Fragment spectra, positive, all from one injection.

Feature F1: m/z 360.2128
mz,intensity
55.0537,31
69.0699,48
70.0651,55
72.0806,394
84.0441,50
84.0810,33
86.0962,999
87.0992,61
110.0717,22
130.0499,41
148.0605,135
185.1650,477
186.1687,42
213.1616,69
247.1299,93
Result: C16H30N3O6+; most likely C16H29N3O6 as [M+H]+. No structure assigned. Estimated probability 0.99. RT 5.8 min.
Ranked candidates for C16H29N3O6 [M+H]+: Ile-Val-Glu, CCC(C)C(N)C(=O)NC(C(=O)NC(CCC(=O)O)C(=O)O)C(C)C (0.48) | Leu-Val-Glu, CC(C)CC(N)C(=O)NC(C(=O)NC(CCC(=O)O)C(=O)O)C(C)C (0.06) | Val-Ile-Glu, CCC(C)C(NC(=O)C(N)C(C)C)C(=O)NC(CCC(=O)O)C(=O)O (0.04) | other (0.42)
Peak assignments: 69.0699 C5H9+ | 70.0651 C4H8N+ | 72.0806 C4H10N+ | 84.0441 C4H6NO+ | 86.0962 C5H12N+ | 130.0499 C5H8NO3+ | 148.0605 C5H10NO4+ | 185.1650 C10H21N2O+ (C6H9NO5 lost)

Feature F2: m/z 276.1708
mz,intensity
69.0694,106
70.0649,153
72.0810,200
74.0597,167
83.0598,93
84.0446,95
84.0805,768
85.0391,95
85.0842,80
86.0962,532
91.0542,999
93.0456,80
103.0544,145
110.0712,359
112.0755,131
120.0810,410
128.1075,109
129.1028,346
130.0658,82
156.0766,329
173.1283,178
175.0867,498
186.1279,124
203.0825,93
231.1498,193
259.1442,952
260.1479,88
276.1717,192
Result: Ion formula probably C15H22N3O2+. Estimated probability 0.52. RT 5.8 min.
Ranked candidates for C15H21N3O2 [M+H]+: 3-(4-aminobutyl)-6-benzylpiperazine-2,5-dione, NCCCCC1NC(=O)C(Cc2ccccc2)NC1=O (0.25) | other (0.75)
Peak assignments: 69.0694 C5H9+ | 70.0649 C4H8N+ | 72.0810 C4H10N+ | 74.0597 C3H8NO+ | 83.0598 C4H7N2+ (C11H15NO2 lost) | 84.0446 C4H6NO+ (C11H16N2O lost) | 84.0805 C5H10N+ (C10H12N2O2 lost) | 85.0391 C3H5N2O+ (C12H17NO lost) | 86.0962 C5H12N+ (C10H10N2O2 lost) | 91.0542 C7H7+ (C8H15N3O2 lost) | 93.0456 C5H5N2+ (C10H17NO2 lost) | 103.0544 C8H7+ (C7H15N3O2 lost) | 110.0712 C5H8N3+ (C10H14O2 lost) | 112.0755 C6H10NO+ (C9H12N2O lost) | 120.0810 C8H10N+ (C7H12N2O2 lost) | 128.1075 C7H14NO+ (C8H8N2O lost) | 129.1028 C6H13N2O+ (C9H9NO lost) | 130.0658 C9H8N+ (C6H14N2O2 lost) | 156.0766 C6H10N3O2+ (C9H12 lost) | 173.1283 C8H17N2O2+ (C7H5N lost) | 175.0867 C10H11N2O+ (C5H11NO lost) | 186.1279 C13H16N+ (C2H6N2O2 lost) | 231.1498 C14H19N2O+ (CH3NO lost) | 259.1442 C15H19N2O2+ (NH3 lost) | 276.1717 C15H22N3O2+ precursor

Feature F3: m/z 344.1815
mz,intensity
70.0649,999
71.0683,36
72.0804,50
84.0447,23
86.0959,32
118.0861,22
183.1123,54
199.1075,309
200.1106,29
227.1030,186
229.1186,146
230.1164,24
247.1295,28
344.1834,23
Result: C15H26N3O6+; most likely C15H25N3O6 as [M+H]+. No structure assigned. Estimated probability 1.00. RT 5.9 min.
Ranked candidates for C15H25N3O6 [M+H]+: Pro-Glu-Val, CC(C)C(NC(=O)C(CCC(=O)O)NC(=O)C1CCCN1)C(=O)O (0.59) | other (0.41)
Peak assignments: 70.0649 C4H8N+ | 72.0804 C4H10N+ | 183.1123 C9H15N2O2+ (C6H11NO4 lost) | 199.1075 C9H15N2O3+ (C6H11NO3 lost) | 227.1030 C10H15N2O4+ (C5H11NO2 lost) | 229.1186 C10H17N2O4+ (C5H9NO2 lost) | 344.1834 C15H26N3O6+ precursor

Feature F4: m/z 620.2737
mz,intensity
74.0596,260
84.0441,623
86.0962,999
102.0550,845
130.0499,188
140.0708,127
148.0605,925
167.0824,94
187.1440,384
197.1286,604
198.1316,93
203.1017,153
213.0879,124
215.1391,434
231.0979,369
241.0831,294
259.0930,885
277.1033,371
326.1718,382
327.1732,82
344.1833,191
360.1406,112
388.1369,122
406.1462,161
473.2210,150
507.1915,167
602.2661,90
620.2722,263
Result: Ion C30H35FN9O5+; neutral C30H34FN9O5, RDBE 18; structure open. RT 5.8 min.
Peak assignments: 74.0596 C3H8NO+ | 84.0441 C4H6NO+ | 86.0962 C5H12N+ | 102.0550 C4H8NO2+ | 130.0499 C5H8NO3+ | 148.0605 C5H10NO4+ | 187.1440 C9H19N2O2+ | 215.1391 C10H19N2O3+ | 241.0831 C11H9N6O+ | 259.0930 C11H11N6O2+ | 360.1406 C15H18N7O4+ | 388.1369 C16H18N7O5+ | 620.2722 C30H35FN9O5+ precursor

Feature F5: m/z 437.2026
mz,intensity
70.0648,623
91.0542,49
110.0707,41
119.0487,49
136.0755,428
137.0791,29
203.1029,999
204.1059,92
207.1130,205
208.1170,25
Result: C20H29N4O7+; most likely C20H28N4O7 as [M+H]+. No structure assigned. Class: Polypeptides. Estimated probability 1.00. RT 5.8 min.
Ranked candidates for C20H28N4O7 [M+H]+: CC(NC(=O)C(N)Cc1ccc(O)cc1)C(=O)N1CCCC1C(=O)NC(CO)C(=O)O (in silico) (0.10) | CC(N)C(=O)NC(Cc1ccc(O)cc1)C(=O)N1CCCC1C(=O)NC(CO)C(=O)O (in silico) (0.06) | other (0.84)
Peak assignments: 70.0648 C4H8N+ | 91.0542 C7H7+ | 110.0707 C5H8N3+ | 119.0487 C8H7O+ | 136.0755 C8H10NO+ | 203.1029 C8H15N2O4+ | 207.1130 C11H15N2O2+

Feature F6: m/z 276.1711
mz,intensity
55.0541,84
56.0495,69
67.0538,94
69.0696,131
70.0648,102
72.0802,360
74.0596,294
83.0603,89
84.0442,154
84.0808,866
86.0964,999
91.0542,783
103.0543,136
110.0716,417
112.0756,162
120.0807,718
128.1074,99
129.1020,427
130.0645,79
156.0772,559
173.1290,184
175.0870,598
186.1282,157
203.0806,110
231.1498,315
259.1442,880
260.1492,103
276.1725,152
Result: Composition C15H22N3O2+; not identified further. Class: Carboxylic acids and derivatives. Estimated probability 1.00. RT 5.8 min.
Ranked candidates for C15H21N3O2 [M+H]+: 3-(4-aminobutyl)-6-benzylpiperazine-2,5-dione, NCCCCC1NC(=O)C(Cc2ccccc2)NC1=O (0.41) | other (0.59)
Peak assignments: 55.0541 C4H7+ | 56.0495 C3H6N+ | 67.0538 C5H7+ | 69.0696 C5H9+ | 70.0648 C4H8N+ | 72.0802 C4H10N+ | 74.0596 C3H8NO+ | 83.0603 C4H7N2+ (C11H15NO2 lost) | 84.0442 C4H6NO+ (C11H16N2O lost) | 84.0808 C5H10N+ (C10H12N2O2 lost) | 86.0964 C5H12N+ (C10H10N2O2 lost) | 91.0542 C7H7+ (C8H15N3O2 lost) | 103.0543 C8H7+ (C7H15N3O2 lost) | 110.0716 C5H8N3+ (C10H14O2 lost) | 112.0756 C6H10NO+ (C9H12N2O lost) | 120.0807 C8H10N+ (C7H12N2O2 lost) | 128.1074 C7H14NO+ (C8H8N2O lost) | 129.1020 C6H13N2O+ (C9H9NO lost) | 130.0645 C9H8N+ (C6H14N2O2 lost) | 156.0772 C6H10N3O2+ (C9H12 lost) | 173.1290 C8H17N2O2+ (C7H5N lost) | 175.0870 C10H11N2O+ (C5H11NO lost) | 186.1282 C13H16N+ (C2H6N2O2 lost) | 203.0806 C11H11N2O2+ (C4H11N lost) | 231.1498 C14H19N2O+ (CH3NO lost) | 259.1442 C15H19N2O2+ (NH3 lost) | 276.1725 C15H22N3O2+ precursor

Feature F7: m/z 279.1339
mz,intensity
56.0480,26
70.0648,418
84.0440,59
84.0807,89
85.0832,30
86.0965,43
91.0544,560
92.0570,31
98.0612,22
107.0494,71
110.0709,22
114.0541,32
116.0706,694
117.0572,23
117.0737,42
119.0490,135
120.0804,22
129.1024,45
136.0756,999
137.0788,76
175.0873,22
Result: C14H18N2O4, seen as [M+H]+. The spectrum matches tyrosyl-proline, NC(Cc1ccc(O)cc1)C(=O)N1CCCC1C(=O)O (MSI level 2). RT 5.8 min.
Peak assignments: 70.0648 C4H8N+ pyrrolinium (proline/pyrrolidine immonium) | 84.0440 C4H6NO+ (C10H13NO3 lost) | 84.0807 C5H10N+ (C9H9NO4 lost) | 86.0965 C5H12N+ (C9H7NO4 lost) | 91.0544 C7H7+ benzyl/tropylium | 114.0541 C5H8NO2+ (C9H11NO2 lost) | 116.0706 C5H10NO2+ (C9H9NO2 lost) | 119.0490 C8H7O+ (C6H12N2O3 lost) | 120.0804 C8H10N+ phenylalanine immonium | 136.0756 C8H10NO+ tyrosine immonium

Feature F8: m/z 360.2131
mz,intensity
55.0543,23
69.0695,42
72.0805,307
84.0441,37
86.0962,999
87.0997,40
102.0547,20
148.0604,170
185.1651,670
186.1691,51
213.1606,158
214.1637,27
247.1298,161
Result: Level 3: related to the [M+H]+ ion of Leucylvaline, CC(C)CC(N)C(=O)NC(C(=O)O)C(C)C, with +C5H7NO3 (+129.0426 Da). Ion C16H30N3O6+, neutral C16H29N3O6. Treat the relationship as a lead only. RT 5.8 min.
Peak assignments: 55.0543 C4H7+ | 69.0695 C5H9+ | 72.0805 C4H10N+ | 86.0962 C5H12N+ | 185.1651 C10H21N2O+ (C6H9NO5 lost)

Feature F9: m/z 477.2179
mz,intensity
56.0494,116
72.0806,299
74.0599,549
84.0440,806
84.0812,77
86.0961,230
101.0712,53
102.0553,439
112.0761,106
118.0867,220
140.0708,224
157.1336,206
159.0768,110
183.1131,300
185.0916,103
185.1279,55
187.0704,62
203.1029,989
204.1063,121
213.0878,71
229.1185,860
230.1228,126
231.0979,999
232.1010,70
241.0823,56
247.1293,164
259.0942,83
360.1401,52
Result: C19H33N4O10+; most likely C19H32N4O10 as [M+H]+. No structure assigned. Estimated probability 0.97. RT 5.8 min.
Ranked candidates for C19H32N4O10 [M+H]+: CC(C)C(NC(=O)C(CCC(=O)O)NC(=O)C(CCC(=O)O)NC(=O)C(N)C(C)O)C(=O)O (in silico) (0.16) | other (0.84)
Peak assignments: 56.0494 C3H6N+ | 72.0806 C4H10N+ | 74.0599 C3H8NO+ | 84.0440 C4H6NO+ | 84.0812 C5H10N+ | 86.0961 C5H12N+ | 101.0712 C4H9N2O+ | 102.0553 C4H8NO2+ | 112.0761 C6H10NO+ | 118.0867 C5H12NO2+ | 140.0708 C7H10NO2+ | 157.1336 C8H17N2O+ | 159.0768 C6H11N2O3+ | 183.1131 C9H15N2O2+ | 185.0916 C8H13N2O3+ | 185.1279 C9H17N2O2+ | 187.0704 C7H11N2O4+ | 203.1029 C8H15N2O4+ | 213.0878 C9H13N2O4+ | 229.1185 C10H17N2O4+ | 231.0979 C9H15N2O5+ | 241.0823 C10H13N2O5+ | 247.1293 C10H19N2O5+ | 360.1401 C14H22N3O8+ (C5H11NO2 lost)

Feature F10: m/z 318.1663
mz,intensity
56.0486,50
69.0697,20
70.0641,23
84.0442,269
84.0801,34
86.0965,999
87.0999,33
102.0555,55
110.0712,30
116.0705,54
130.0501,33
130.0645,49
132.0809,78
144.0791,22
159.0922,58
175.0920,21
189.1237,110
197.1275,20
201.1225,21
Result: C13H24N3O6+; most likely C13H23N3O6 as [M+H]+. No structure assigned. Estimated probability 0.98. RT 5.8 min.
Peak assignments: 56.0486 C3H6N+ | 84.0442 C4H6NO+ | 86.0965 C5H12N+ | 102.0555 C4H8NO2+ | 116.0705 C5H10NO2+ | 130.0645 C9H8N+ (C4H16N2O6 lost) | 132.0809 C9H10N+ (C4H14N2O6 lost) | 159.0922 C10H11N2+ (C3H13NO6 lost) | 189.1237 C8H17N2O3+ (C5H7NO3 lost)

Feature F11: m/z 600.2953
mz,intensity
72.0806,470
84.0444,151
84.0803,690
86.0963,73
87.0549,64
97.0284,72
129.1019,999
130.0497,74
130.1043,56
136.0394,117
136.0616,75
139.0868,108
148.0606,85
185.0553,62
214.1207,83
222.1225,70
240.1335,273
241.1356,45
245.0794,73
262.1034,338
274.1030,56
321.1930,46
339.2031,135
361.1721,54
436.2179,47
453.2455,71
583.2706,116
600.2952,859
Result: C25H42N7O10+; most likely C25H41N7O10 as [M+H]+. No structure assigned. Estimated probability 0.91. RT 5.7 min.
Ranked candidates for C25H41N7O10 [M+H]+: CC(C)C(NC(=O)C(CCCCN)NC(=O)C1CCC(=O)N1)C(=O)NC(CC(N)=O)C(=O)NC(CCC(=O)O)C(=O)O (in silico) (0.18) | other (0.82)
Peak assignments: 72.0806 C4H10N+ | 84.0444 C4H6NO+ | 84.0803 C5H10N+ | 86.0963 C5H12N+ | 87.0549 C3H7N2O+ | 97.0284 C5H5O2+ | 129.1019 C6H13N2O+ | 130.0497 C5H8NO3+ | 136.0394 C7H6NO2+ | 136.0616 C5H6N5+ | 139.0868 C7H11N2O+ | 148.0606 C5H10NO4+ | 185.0553 C7H9N2O4+ | 240.1335 C11H18N3O3+ | 262.1034 C9H16N3O6+ | 274.1030 C10H16N3O6+ | 339.2031 C16H27N4O4+ | 361.1721 C14H25N4O7+ | 583.2706 C25H39N6O10+ (NH3 lost) | 600.2952 C25H42N7O10+ precursor

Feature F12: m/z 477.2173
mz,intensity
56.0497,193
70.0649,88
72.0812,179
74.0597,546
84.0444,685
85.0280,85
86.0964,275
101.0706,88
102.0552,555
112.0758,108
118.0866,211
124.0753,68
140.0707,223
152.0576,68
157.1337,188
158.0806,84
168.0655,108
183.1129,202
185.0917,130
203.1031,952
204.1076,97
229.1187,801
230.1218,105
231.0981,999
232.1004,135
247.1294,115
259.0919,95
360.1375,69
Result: C19H33N4O10+; most likely C19H32N4O10 as [M+H]+. No structure assigned. Estimated probability 0.97. RT 5.7 min.
Ranked candidates for C19H32N4O10 [M+H]+: CC(C)C(NC(=O)C(CCC(=O)O)NC(=O)C(CCC(=O)O)NC(=O)C(N)C(C)O)C(=O)O (in silico) (0.16) | other (0.84)
Peak assignments: 56.0497 C3H6N+ | 70.0649 C4H8N+ | 72.0812 C4H10N+ | 74.0597 C3H8NO+ | 84.0444 C4H6NO+ | 85.0280 C4H5O2+ | 86.0964 C5H12N+ | 101.0706 C4H9N2O+ | 102.0552 C4H8NO2+ | 112.0758 C6H10NO+ | 118.0866 C5H12NO2+ | 124.0753 C7H10NO+ | 140.0707 C7H10NO2+ | 157.1337 C8H17N2O+ | 158.0806 C7H12NO3+ | 168.0655 C8H10NO3+ | 183.1129 C9H15N2O2+ | 185.0917 C8H13N2O3+ | 203.1031 C8H15N2O4+ | 229.1187 C10H17N2O4+ | 231.0981 C9H15N2O5+ | 247.1294 C10H19N2O5+ | 259.0919 C10H15N2O6+

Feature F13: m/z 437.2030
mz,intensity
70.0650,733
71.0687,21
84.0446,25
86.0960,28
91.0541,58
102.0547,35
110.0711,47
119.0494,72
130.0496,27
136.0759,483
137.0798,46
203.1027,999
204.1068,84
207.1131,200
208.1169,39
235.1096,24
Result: C20H29N4O7+; most likely C20H28N4O7 as [M+H]+. No structure assigned. Class: Polypeptides. Estimated probability 1.00. RT 5.8 min.
Ranked candidates for C20H28N4O7 [M+H]+: CC(NC(=O)C(N)Cc1ccc(O)cc1)C(=O)N1CCCC1C(=O)NC(CO)C(=O)O (in silico) (0.10) | CC(N)C(=O)NC(Cc1ccc(O)cc1)C(=O)N1CCCC1C(=O)NC(CO)C(=O)O (in silico) (0.06) | other (0.84)
Peak assignments: 70.0650 C4H8N+ | 91.0541 C7H7+ | 110.0711 C5H8N3+ | 119.0494 C8H7O+ | 136.0759 C8H10NO+ | 203.1027 C8H15N2O4+ | 207.1131 C11H15N2O2+

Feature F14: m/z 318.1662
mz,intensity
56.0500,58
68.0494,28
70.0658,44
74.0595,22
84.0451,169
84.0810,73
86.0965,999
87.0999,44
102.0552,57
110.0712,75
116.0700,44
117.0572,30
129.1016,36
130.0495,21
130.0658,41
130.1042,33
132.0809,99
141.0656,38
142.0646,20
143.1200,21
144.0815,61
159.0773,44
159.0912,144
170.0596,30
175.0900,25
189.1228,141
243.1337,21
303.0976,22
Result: C13H24N3O6+; most likely C13H23N3O6 as [M+H]+. No structure assigned. Estimated probability 0.97. RT 5.8 min.
Peak assignments: 56.0500 C3H6N+ | 70.0658 C4H8N+ | 84.0451 C4H6NO+ | 84.0810 C5H10N+ | 86.0965 C5H12N+ | 102.0552 C4H8NO2+ | 110.0712 C5H8N3+ | 116.0700 C5H10NO2+ | 130.0658 C9H8N+ (C4H16N2O6 lost) | 132.0809 C9H10N+ (C4H14N2O6 lost) | 144.0815 C10H10N+ (C3H14N2O6 lost) | 159.0773 C6H11N2O3+ (C7H13NO3 lost) | 159.0912 C10H11N2+ (C3H13NO6 lost) | 189.1228 C8H17N2O3+ (C5H7NO3 lost)

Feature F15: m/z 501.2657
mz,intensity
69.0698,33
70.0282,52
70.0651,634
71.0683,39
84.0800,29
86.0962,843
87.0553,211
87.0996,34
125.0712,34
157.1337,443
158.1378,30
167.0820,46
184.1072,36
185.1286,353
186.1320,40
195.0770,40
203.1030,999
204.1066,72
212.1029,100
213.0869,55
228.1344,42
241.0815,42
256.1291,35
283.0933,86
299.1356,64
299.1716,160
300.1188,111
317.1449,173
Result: C21H37N6O8+; most likely C21H36N6O8 as [M+H]+. No structure assigned. Estimated probability 0.98. RT 5.8 min.
Ranked candidates for C21H36N6O8 [M+H]+: CC(C)CC(NC(=O)C(C)N)C(=O)NC(CC(N)=O)C(=O)N1CCCC1C(=O)NC(CO)C(=O)O (in silico) (0.16) | CC(C)CC(NC(=O)C(C)N)C(=O)NC(CC(N)=O)C(=O)NC(CO)C(=O)N1CCCC1C(=O)O (0.03) | other (0.81)
Peak assignments: 70.0282 C3H4NO+ | 70.0651 C4H8N+ | 86.0962 C5H12N+ | 87.0553 C3H7N2O+ | 157.1337 C8H17N2O+ | 167.0820 C8H11N2O2+ | 185.1286 C9H17N2O2+ | 212.1029 C9H14N3O3+ | 213.0869 C9H13N2O4+ | 228.1344 C10H18N3O3+ | 241.0815 C10H13N2O5+ | 283.0933 C12H15N2O6+ | 299.1356 C12H19N4O5+ | 299.1716 C13H23N4O4+ | 300.1188 C12H18N3O6+ | 317.1449 C12H21N4O6+ (C9H16N2O2 lost)

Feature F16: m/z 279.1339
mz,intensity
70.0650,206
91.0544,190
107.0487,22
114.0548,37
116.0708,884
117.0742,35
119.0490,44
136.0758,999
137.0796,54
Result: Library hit: tyrosyl-proline; C14H18N2O4; [M+H]+; NC(Cc1ccc(O)cc1)C(=O)N1CCCC1C(=O)O. RT 5.8 min.
Peak assignments: 70.0650 C4H8N+ pyrrolinium (proline/pyrrolidine immonium) | 91.0544 C7H7+ benzyl/tropylium | 114.0548 C5H8NO2+ (C9H11NO2 lost) | 116.0708 C5H10NO2+ (C9H9NO2 lost) | 119.0490 C8H7O+ (C6H12N2O3 lost) | 136.0758 C8H10NO+ tyrosine immonium

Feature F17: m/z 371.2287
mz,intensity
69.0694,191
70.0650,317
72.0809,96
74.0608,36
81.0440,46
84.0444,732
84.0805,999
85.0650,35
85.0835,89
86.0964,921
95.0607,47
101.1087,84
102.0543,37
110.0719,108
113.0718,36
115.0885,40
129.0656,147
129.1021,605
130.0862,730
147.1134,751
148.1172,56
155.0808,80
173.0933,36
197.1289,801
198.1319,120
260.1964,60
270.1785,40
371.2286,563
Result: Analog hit: PyroGlu-Pro-Lys | NCCCCC(NC(=O)C1CCCN1C(=O)C1CCC(=O)N1)C(=O)O | [M+H]+ | delta +16.0313 | +CH4. So [M+H]+ of C17H30N4O5. The scaffold is a hypothesis. RT 5.9 min.
Peak assignments: 70.0650 C4H8N+ | 84.0444 C4H6NO+ | 84.0805 C5H10N+ | 86.0964 C5H12N+ | 129.1021 C6H13N2O+ | 130.0862 C6H12NO2+ | 147.1134 C6H15N2O2+ | 197.1289 C10H17N2O2+ (C7H14N2O3 lost) | 260.1964 C12H26N3O3+ (C5H5NO2 lost) | 371.2286 C17H31N4O5+ precursor

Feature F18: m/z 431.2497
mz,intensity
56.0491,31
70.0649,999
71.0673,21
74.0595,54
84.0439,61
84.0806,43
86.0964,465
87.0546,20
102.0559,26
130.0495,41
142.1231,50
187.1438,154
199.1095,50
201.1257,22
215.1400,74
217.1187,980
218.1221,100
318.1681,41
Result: C19H35N4O7+; most likely C19H34N4O7 as [M+H]+. No structure assigned. Estimated probability 0.98. RT 5.8 min.
Ranked candidates for C19H34N4O7 [M+H]+: CCC(C)C(N)C(=O)NC(C(=O)N1CCCC1C(=O)NC(C(=O)O)C(C)O)C(C)O (in silico) (0.20) | other (0.80)
Peak assignments: 70.0649 C4H8N+ | 74.0595 C3H8NO+ | 84.0439 C4H6NO+ | 84.0806 C5H10N+ | 86.0964 C5H12N+ | 130.0495 C5H8NO3+ | 142.1231 C8H16NO+ | 187.1438 C9H19N2O2+ | 217.1187 C9H17N2O4+

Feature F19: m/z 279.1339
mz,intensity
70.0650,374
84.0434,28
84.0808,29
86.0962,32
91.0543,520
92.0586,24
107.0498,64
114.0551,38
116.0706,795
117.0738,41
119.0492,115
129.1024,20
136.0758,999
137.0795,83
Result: tyrosyl-proline, C14H18N2O4, [M+H]+, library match (level 2). SMILES NC(Cc1ccc(O)cc1)C(=O)N1CCCC1C(=O)O. RT 5.8 min.
Peak assignments: 70.0650 C4H8N+ pyrrolinium (proline/pyrrolidine immonium) | 84.0808 C5H10N+ (C9H9NO4 lost) | 86.0962 C5H12N+ (C9H7NO4 lost) | 91.0543 C7H7+ benzyl/tropylium | 114.0551 C5H8NO2+ (C9H11NO2 lost) | 116.0706 C5H10NO2+ (C9H9NO2 lost) | 119.0492 C8H7O+ (C6H12N2O3 lost) | 136.0758 C8H10NO+ tyrosine immonium

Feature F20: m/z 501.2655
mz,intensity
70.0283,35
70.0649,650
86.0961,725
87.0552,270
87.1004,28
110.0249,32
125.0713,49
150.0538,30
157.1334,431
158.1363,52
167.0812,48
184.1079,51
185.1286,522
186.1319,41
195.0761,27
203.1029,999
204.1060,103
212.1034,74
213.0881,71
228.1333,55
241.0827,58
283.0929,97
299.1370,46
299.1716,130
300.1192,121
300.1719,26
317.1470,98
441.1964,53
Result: C21H37N6O8+; most likely C21H36N6O8 as [M+H]+. No structure assigned. Estimated probability 0.98. RT 5.9 min.
Ranked candidates for C21H36N6O8 [M+H]+: CC(C)CC(NC(=O)C(C)N)C(=O)NC(CC(N)=O)C(=O)N1CCCC1C(=O)NC(CO)C(=O)O (in silico) (0.16) | CC(C)CC(NC(=O)C(C)N)C(=O)NC(CC(N)=O)C(=O)NC(CO)C(=O)N1CCCC1C(=O)O (0.03) | other (0.81)
Peak assignments: 70.0649 C4H8N+ | 86.0961 C5H12N+ | 87.0552 C3H7N2O+ | 125.0713 C6H9N2O+ | 157.1334 C8H17N2O+ | 167.0812 C8H11N2O2+ | 184.1079 C8H14N3O2+ | 185.1286 C9H17N2O2+ | 212.1034 C9H14N3O3+ | 213.0881 C10H9N6+ | 283.0929 C12H15N2O6+ | 299.1716 C13H23N4O4+ | 300.1192 C12H18N3O6+ | 441.1964 C19H29N4O8+ (C2H8N2 lost)

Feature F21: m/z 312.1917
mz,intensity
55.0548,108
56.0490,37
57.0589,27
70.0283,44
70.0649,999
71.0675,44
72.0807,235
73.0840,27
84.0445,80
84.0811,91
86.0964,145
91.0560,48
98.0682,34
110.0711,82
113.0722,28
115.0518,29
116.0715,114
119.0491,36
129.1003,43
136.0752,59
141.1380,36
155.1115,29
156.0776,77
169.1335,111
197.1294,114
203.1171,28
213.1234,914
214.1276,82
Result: C15H25N3O4, [M+H]+: Val-pro-pro or an isomer (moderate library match). CC(C)C(N)C(=O)N1CCCC1C(=O)N1CCCC1C(=O)O. RT 5.7 min.
Peak assignments: 70.0649 C4H8N+ | 72.0807 C4H10N+ | 116.0715 C5H10NO2+ (C10H16N2O2 lost) | 169.1335 C9H17N2O+ (C6H9NO3 lost) | 197.1294 C10H17N2O2+ (C5H9NO2 lost) | 213.1234 C10H17N2O3+ (C5H9NO lost)

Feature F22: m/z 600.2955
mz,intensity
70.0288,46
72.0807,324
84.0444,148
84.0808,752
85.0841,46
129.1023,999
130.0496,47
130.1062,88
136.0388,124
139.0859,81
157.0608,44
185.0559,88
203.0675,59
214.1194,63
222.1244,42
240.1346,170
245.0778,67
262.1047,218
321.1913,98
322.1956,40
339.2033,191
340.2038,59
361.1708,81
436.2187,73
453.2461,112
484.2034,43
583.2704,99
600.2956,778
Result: C25H42N7O10+; most likely C25H41N7O10 as [M+H]+. No structure assigned. Class: Peptidomimetics. Estimated probability 0.91. RT 5.8 min.
Ranked candidates for C25H41N7O10 [M+H]+: CC(C)C(NC(=O)C(CCCCN)NC(=O)C1CCC(=O)N1)C(=O)NC(CC(N)=O)C(=O)NC(CCC(=O)O)C(=O)O (in silico) (0.18) | other (0.82)
Peak assignments: 70.0288 C3H4NO+ | 72.0807 C4H10N+ | 84.0444 C4H6NO+ | 84.0808 C5H10N+ | 129.1023 C6H13N2O+ | 130.0496 C5H8NO3+ | 136.0388 C7H6NO2+ | 139.0859 C7H11N2O+ | 157.0608 C6H9N2O3+ | 185.0559 C7H9N2O4+ | 203.0675 C8H7N6O+ | 214.1194 C9H16N3O3+ | 222.1244 C11H16N3O2+ | 240.1346 C11H18N3O3+ | 245.0778 C10H9N6O2+ | 262.1047 C10H12N7O2+ | 339.2033 C16H27N4O4+ | 361.1708 C14H25N4O7+ | 453.2461 C20H33N6O6+ (C5H9NO4 lost) | 484.2034 C20H30N5O9+ (C5H12N2O lost) | 583.2704 C25H39N6O10+ (NH3 lost) | 600.2956 C25H42N7O10+ precursor

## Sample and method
Species: Pseudomonas aeruginosa
Instrument: timsTOF Pro
Study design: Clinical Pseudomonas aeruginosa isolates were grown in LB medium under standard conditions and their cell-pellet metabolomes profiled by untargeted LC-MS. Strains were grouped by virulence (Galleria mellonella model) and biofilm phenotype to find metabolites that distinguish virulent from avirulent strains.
Sample metadata: material: bacterial cell pellet; medium: LB medium; strain: isolate CH4681; extract: methanol; time: grown to OD600 about 2; method: reversed-phase C18 LC-MS, ESI positive, timsTOF Pro
Study: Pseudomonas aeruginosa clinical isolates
Keywords: Pseudomonas aeruginosa
